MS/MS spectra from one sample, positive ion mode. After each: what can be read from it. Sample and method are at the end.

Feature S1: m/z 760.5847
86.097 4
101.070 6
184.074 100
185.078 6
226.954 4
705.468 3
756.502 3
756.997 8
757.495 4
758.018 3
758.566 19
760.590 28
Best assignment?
Level 3: PC 34:1 | C42H82NO8P | [M+H]+. Only the total of carbons and double bonds is known. RT = 873 s.
Peak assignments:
  86.097 C5H12N+
  184.074 C5H15NO4P+
  760.590 C42H83NO8P+ (precursor)

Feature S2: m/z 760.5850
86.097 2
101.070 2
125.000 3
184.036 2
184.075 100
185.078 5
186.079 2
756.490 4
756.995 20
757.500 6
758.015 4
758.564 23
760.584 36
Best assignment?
Level 3: PC 34:1 | C42H82NO8P | [M+H]+. Only the total of carbons and double bonds is known. RT = 841 s.
Peak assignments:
  184.075 C12H10NO+
  760.584 C42H83NO8P+ (precursor)

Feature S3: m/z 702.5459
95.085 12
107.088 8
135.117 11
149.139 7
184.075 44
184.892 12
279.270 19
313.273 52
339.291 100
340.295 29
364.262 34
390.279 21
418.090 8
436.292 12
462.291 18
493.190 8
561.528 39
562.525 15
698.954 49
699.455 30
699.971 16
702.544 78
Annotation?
Composition C39H77NO7P+; not identified further. Class: Glycerophospholipids. RT = 790 s.
Peak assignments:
  95.085 C7H11+
  135.117 C10H15+
  184.075 C12H10NO+
  279.270 C19H35O+
  313.273 C19H37O3+
  390.279 C20H41NO4P+
  702.544 C39H77NO7P+ (precursor)

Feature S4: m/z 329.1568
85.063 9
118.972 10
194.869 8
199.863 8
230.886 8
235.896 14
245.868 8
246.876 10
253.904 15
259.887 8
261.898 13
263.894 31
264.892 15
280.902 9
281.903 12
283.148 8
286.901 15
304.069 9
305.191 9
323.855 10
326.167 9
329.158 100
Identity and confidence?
Unknown. RT = 794 s

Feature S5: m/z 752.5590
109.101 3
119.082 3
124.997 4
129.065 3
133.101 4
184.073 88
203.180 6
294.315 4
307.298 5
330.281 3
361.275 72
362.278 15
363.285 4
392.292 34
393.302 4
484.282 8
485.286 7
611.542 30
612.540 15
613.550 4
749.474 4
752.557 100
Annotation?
Composition C43H79NO7P+; not identified further. Class: Glycerophospholipids. RT = 766 s.
Peak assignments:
  133.101 C10H13+
  184.073 C5H15NO4P+
  203.180 C15H23+
  294.315 C20H40N+
  307.298 C21H39O+
  361.275 C23H37O3+
  484.282 C25H43NO6P+
  611.542 C41H71O3+
  752.557 C43H79NO7P+ (precursor)

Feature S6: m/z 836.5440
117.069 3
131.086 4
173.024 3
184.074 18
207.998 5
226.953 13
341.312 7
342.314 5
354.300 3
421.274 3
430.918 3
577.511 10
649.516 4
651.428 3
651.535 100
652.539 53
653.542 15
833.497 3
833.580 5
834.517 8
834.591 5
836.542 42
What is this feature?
Lipid: PS 40:6 (C46H78NO10P, [M+H]+). Only the total of carbons and double bonds is known. RT = 880 s.
Peak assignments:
  342.314 C24H40N+
  836.542 C46H79NO10P+ (precursor)

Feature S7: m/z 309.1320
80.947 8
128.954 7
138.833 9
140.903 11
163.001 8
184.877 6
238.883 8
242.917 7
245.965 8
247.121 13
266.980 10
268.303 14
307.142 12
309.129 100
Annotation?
No confident match or formula. RT = 864 s

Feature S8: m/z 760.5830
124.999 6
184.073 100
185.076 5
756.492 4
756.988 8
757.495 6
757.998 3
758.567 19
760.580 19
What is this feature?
[M+H]+ of PC 34:1, C42H82NO8P (rule-based lipid annotation). Sum composition; the individual chains are not resolved. RT = 837 s.
Peak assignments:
  124.999 C2H6O4P+
  184.073 C5H15NO4P+
  760.580 C42H83NO8P+ (precursor)

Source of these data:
Acquired on: maXis
Run type: blank
Title: CalTech murine model autism study
Tags: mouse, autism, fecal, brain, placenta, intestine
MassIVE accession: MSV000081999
